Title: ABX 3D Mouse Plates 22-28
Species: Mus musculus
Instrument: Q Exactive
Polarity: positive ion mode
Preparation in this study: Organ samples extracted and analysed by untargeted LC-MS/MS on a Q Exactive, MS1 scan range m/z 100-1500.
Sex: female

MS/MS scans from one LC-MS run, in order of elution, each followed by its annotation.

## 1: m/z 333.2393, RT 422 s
333.2393 100 C19H34NaO3+ precursor
91.0541 13 C7H7+
58.0655 5
240.2677 4
315.2312 1
92.0577 1
304.8651 1
241.2716 1
220.1050 1
175.9740 1
174.1522 1
53.9031 1
91.1259 1
Result: Ion formula C19H34NaO3+; adduct and structure open. This ion alone may not settle the call. Confidence 0.98.

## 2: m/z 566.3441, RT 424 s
425.3247 100 C25H45O5+
184.0733 81 C5H15NO4P+
85.0285 73 C4H5O2+
57.0703 27 C4H9+
71.0857 25 C5H11+
85.1012 25 C6H13+
95.0853 21 C7H11+
426.3292 10
109.1009 7 C8H13+
525.8914 7
159.0648 6 C7H11O4+
341.3065 6
57.0339 6 C3H5O+
405.4804 5
425.3740 5
365.0016 5
83.0854 4 C6H11+
124.9995 4 C2H6O4P+
Result: Ion formula C27H53NO9P+; adduct and structure open. Confidence 0.96.

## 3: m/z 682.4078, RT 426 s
184.0731 100
86.0965 46 C5H12N+
146.9812 26 C2H5NaO4P+
155.0109 24
499.3411 24 C31H47O5+
341.3033 12
71.0494 9 C4H7O+
623.3287 9
99.0441 9 C5H7O2+
626.7839 8
335.1328 8
592.9663 8
209.8483 7
71.0858 7 C5H11+
91.9097 7
185.0764 6
Result: Ion formula C34H62NNaO9P+; adduct and structure open. Confidence 0.91.

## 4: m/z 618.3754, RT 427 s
137.0595 100 C8H9O2+
477.3551 88
184.0734 44 C5H15NO4P+
79.0543 30 C6H7+
57.0702 23 C4H9+
109.0646 20 C7H9O+
81.0698 18 C6H9+
71.0859 11 C5H11+
478.3618 10
95.0853 10 C7H11+
341.3057 8 C21H41O3+
85.1012 7 C6H13+
505.0395 6
193.0856 6 C11H13O3+
81.0341 5 C5H5O+
104.8871 5
61.9568 4
Result: Ion formula C31H57NO9P+; adduct and structure open. Class: Glycerophospholipids. Confidence 0.91.

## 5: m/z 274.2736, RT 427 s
274.2735 100 C16H36NO2+ precursor
256.2631 6 C16H34NO+ loss of H2O
88.0756 5
81.0700 4 C6H9+
106.0859 4
149.0961 3
95.0856 3 C7H11+
133.1013 3
57.0704 3 C4H9+
70.0653 2
105.0695 2
119.0852 2
245.9289 2
270.8550 2
118.9307 2
266.8126 2
63.0413 2
Result: Ion formula C16H36NO2+; adduct and structure open. Class: Fatty Acyls. Confidence 1.00.

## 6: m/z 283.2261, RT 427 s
113.0960 100 C7H13O+
85.1012 80 C6H13+
155.1065 61 C9H15O2+
121.1009 29 C9H13+
251.2000 27 C16H27O2+ loss of CH4O
95.0854 26 C7H11+
81.0698 24 C6H9+
141.1270 24 C9H17O+
57.0704 18 C4H9+
67.0544 14 C5H7+
141.0907 12 C8H13O2+
99.0803 11 C6H11O+
233.1895 11 C16H25O+ loss of CH6O2
93.0699 11 C7H9+
69.0702 11 C5H9+
123.0804 11 C8H11O+
139.1115 10 C9H15O+
71.0859 9 C5H11+
135.1163 6 C10H15+
109.1013 6 C8H13+
223.2052 5 C15H27O+ loss of C2H4O2
79.0544 5 C6H7+
83.0854 5 C6H11+
57.0339 4 C3H5O+
119.0854 4 C9H11+
167.1427 4 C11H19O+
Result: Ion formula C17H31O3+; adduct and structure open. Confidence 1.00.

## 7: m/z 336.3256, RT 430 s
81.0699 100 C6H9+
95.0854 98 C7H11+
319.2991 87 C22H39O+ loss of NH3
336.3255 64 C22H42NO+ precursor
109.1011 63 C8H13+
83.0856 62 C6H11+
69.0701 53 C5H9+
97.1010 46 C7H13+
301.2888 45 C22H37+ loss of H2O + NH3
67.0545 44 C5H7+
121.1010 38 C9H13+
135.1167 30 C10H15+
57.0703 29 C4H9+
123.1163 29 C9H15+
107.0853 29 C8H11+
149.1318 27 C11H17+
93.0698 26 C7H9+
161.1323 26 C12H17+
133.1008 24 C10H13+
71.0858 24 C5H11+
111.1169 21 C8H15+
147.1168 20 C11H15+
99.0802 19 C6H11O+
207.1748 19 C14H23O+
105.0699 18 C8H9+
114.0912 18 C6H12NO+
55.0547 17 C4H7+
85.1010 16 C6H13+
Result: C22H42NO+; most likely C22H41NO as [M+H]+. No structure assigned. Confidence 0.93.

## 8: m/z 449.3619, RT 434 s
81.0700 100 C6H9+
449.3613 37 C28H49O4+ precursor
57.0703 33 C4H9+
109.0648 25 C7H9O+
71.0855 20 C5H11+
95.0854 14 C7H11+
67.0544 14 C5H7+
184.0725 13 C9H12O4+•
85.1011 12 C6H13+
91.9130 12
86.0963 9
109.1012 9 C8H13+
97.1010 9 C7H13+
83.0855 8 C6H11+
235.9480 7
69.0700 7 C5H9+
71.0431 6
79.0542 6 C6H7+
83.0200 6
Result: Ion C28H49O4+; neutral C28H48O4, RDBE 5; structure open.
